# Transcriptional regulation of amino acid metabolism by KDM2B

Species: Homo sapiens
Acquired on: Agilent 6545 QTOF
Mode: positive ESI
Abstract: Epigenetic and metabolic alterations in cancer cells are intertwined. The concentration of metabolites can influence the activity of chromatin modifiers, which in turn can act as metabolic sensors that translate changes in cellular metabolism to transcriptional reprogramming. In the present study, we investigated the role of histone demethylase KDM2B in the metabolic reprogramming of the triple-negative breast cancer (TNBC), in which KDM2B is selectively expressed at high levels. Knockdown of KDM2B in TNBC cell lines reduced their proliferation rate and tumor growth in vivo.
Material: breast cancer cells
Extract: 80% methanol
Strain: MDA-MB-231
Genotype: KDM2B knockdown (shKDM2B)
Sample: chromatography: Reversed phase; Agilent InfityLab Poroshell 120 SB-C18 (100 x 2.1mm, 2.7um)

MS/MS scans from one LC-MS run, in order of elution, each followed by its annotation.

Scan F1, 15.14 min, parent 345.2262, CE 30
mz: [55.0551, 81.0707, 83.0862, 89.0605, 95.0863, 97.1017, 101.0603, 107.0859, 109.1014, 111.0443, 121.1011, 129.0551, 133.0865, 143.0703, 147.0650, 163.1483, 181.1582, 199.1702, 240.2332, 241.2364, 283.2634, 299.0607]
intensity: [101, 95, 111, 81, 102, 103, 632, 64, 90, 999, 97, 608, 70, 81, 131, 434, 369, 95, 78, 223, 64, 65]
assignment: ["C4H7+", "C6H9+", "C6H11+", "C4H9O2+", "C7H11+", "C7H13+", "C5H9O2+", "C8H11+", "C8H13+", "C6H7O2+", "C9H13+", "C6H9O3+", "C6H13O3+", "C7H11O3+", "C6H11O4+", "C12H19+", null, "C12H23O2+", null, null, null, null]
Likely formula C18H32O6 ([M+H]+, ion C18H33O6+).
Chance of each structure for C18H32O6 [M+H]+: O=C(O)CCCCCCCCCCCOC(=O)CCCCC(=O)O (in silico) (0.13); not listed (0.87)

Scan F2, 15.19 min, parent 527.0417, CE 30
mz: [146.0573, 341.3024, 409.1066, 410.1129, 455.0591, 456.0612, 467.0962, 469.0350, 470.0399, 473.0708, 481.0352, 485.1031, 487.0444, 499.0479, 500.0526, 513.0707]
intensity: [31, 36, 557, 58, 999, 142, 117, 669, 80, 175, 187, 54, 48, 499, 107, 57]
Unknown.

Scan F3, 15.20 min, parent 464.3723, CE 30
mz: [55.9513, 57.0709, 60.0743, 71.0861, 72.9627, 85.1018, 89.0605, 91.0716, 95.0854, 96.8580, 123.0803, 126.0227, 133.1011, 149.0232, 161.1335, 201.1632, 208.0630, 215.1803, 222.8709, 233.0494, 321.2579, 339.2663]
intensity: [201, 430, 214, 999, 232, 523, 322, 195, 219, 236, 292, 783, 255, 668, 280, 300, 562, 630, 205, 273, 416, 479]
assignment: [null, "C4H9+", null, "C5H11+", null, "C6H13+", null, null, "C7H11+", null, "C8H11O+", null, "C10H13+", "C8H5O3+", "C12H17+", null, null, "C16H23+", null, null, null, null]
Ion formula C28H50NO4+; adduct and structure open. Class: Benzene and substituted derivatives.
Chance of each structure for C28H46O4 [M+NH4]+: Didecyl phthalate, CCCCCCCCCCOC(=O)c1ccccc1C(=O)OCCCCCCCCCC (0.18); not listed (0.82)

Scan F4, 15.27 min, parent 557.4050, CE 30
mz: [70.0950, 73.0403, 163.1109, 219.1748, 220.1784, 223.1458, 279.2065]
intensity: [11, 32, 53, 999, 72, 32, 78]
assignment: [null, null, null, "C15H23O+", null, null, null]
Ion formula C32H53N4O4+; adduct and structure open. Class: Benzene and substituted derivatives.
Chance of each structure for C16H26N2O2 [2M+H]+: (3,5-ditert-butyl-4-hydroxyphenyl)methylurea, CC(C)(C)c1cc(CNC(N)=O)cc(C(C)(C)C)c1O (0.29); CN(Cc1cc(C(C)(C)C)c(O)c(C(C)(C)C)c1)N=O (in silico) (0.10); not listed (0.61)

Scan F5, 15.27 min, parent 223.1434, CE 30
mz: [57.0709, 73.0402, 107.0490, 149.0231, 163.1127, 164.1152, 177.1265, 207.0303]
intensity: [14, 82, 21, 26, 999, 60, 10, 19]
assignment: [null, "C2H5N2O+", null, null, "C11H15O+ (CH4N2O lost)", null, null, null]
Ion formula C12H19N2O2+; adduct and structure open.

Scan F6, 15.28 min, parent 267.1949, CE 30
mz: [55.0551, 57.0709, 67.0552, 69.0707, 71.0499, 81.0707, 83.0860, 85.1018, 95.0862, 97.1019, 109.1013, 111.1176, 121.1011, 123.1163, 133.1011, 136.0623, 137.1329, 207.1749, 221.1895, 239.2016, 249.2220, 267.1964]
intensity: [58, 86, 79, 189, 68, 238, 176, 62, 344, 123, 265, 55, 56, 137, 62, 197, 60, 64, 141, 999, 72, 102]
assignment: ["C4H7+", "C4H9+", "C5H7+", "C5H9+", "C4H7O+", "C6H9+", "C6H11+", "C6H13+", "C7H11+", "C7H13+", "C8H13+", "C8H15+", "C9H13+", "C9H15+", "C10H13+", null, "C10H17+", "C14H23O+ (C2H4O2 lost)", null, "C15H27O2+ (CO lost)", null, "C16H27O3+ precursor"]
Ion formula C16H27O3+; adduct and structure open.

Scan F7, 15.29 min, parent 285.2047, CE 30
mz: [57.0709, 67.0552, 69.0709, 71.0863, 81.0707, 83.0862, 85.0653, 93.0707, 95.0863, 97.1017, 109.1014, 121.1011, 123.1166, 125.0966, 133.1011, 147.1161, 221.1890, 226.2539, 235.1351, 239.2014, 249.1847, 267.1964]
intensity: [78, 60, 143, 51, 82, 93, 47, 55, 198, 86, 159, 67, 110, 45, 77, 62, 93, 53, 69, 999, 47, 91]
assignment: ["C4H9+", "C5H7+", "C5H9+", "C5H11+", "C6H9+", "C6H11+", "C5H9O+", "C7H9+", "C7H11+", "C7H13+", "C8H13+", "C9H13+", "C9H15+", "C8H13O+", "C10H13+", null, null, null, null, "C15H27O2+ (CH2O2 lost)", null, "C16H27O3+ (H2O lost)"]
Likely formula C16H28O4 ([M+H]+, ion C16H29O4+).

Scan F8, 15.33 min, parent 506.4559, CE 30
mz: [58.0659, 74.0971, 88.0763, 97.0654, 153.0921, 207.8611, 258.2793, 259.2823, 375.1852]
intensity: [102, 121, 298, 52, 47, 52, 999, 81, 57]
assignment: [null, null, null, "C6H9O+", "C9H13O2+", null, "C16H36NO+", null, null]
Tentative composition C32H60NO3+.

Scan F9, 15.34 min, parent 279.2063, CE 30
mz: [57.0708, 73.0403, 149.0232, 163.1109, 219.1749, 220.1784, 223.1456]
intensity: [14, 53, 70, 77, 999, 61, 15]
assignment: [null, "C2H5N2O+", null, null, "C15H23O+ (CH4N2O lost)", null, null]
Likely formula C16H26N2O2 ([M+H]+, ion C16H27N2O2+). Class: Benzene and substituted derivatives.
Chance of each structure for C16H26N2O2 [M+H]+: (3,5-ditert-butyl-4-hydroxyphenyl)methylurea, CC(C)(C)c1cc(CNC(N)=O)cc(C(C)(C)C)c1O (0.30); CN(Cc1cc(C(C)(C)C)c(O)c(C(C)(C)C)c1)N=O (in silico) (0.09); not listed (0.61)

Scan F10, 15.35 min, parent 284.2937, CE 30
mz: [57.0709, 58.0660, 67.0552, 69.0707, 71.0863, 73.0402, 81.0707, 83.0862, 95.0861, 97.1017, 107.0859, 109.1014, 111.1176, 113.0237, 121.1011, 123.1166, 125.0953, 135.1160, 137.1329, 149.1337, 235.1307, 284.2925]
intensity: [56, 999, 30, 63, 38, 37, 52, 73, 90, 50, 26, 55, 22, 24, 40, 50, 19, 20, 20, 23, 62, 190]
assignment: ["C4H9+", null, null, "C5H9+", null, null, "C6H9+", "C6H11+", "C7H11+", "C7H13+", null, "C8H13+", null, null, null, "C9H15+", null, null, null, null, null, "C18H38NO+ precursor"]
Ion formula C18H38NO+; adduct and structure open. Another ion of the same compound would help confirm this.

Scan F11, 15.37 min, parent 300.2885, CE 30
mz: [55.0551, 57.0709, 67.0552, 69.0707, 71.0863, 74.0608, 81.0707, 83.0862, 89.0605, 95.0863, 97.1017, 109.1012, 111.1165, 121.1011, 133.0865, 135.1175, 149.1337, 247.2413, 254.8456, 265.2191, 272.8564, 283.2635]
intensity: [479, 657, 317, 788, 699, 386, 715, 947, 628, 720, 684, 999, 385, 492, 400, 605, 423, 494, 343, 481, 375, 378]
assignment: ["C4H7+", "C4H9+", "C5H7+", "C5H9+", "C5H11+", null, "C6H9+", "C6H11+", null, "C7H11+", "C7H13+", "C8H13+", "C8H15+", "C9H13+", null, "C10H15+", "C11H17+", null, null, null, null, "C18H35O2+ (NH3 lost)"]
Ion formula C18H38NO2+; adduct and structure open.

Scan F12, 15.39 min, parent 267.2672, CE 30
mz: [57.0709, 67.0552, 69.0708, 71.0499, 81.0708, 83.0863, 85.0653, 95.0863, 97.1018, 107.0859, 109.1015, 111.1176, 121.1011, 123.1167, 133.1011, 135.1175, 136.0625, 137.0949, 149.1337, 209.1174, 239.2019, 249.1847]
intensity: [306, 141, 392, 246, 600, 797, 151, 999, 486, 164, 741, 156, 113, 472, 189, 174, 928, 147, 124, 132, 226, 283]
assignment: ["C4H9+", "C5H7+", "C5H9+", "C4H7O+", "C6H9+", "C6H11+", "C5H9O+", "C7H11+", "C7H13+", "C8H11+", "C8H13+", "C8H15+", "C9H13+", "C9H15+", null, "C10H15+", null, null, null, null, null, null]
Ion formula C18H35O+; adduct and structure open.
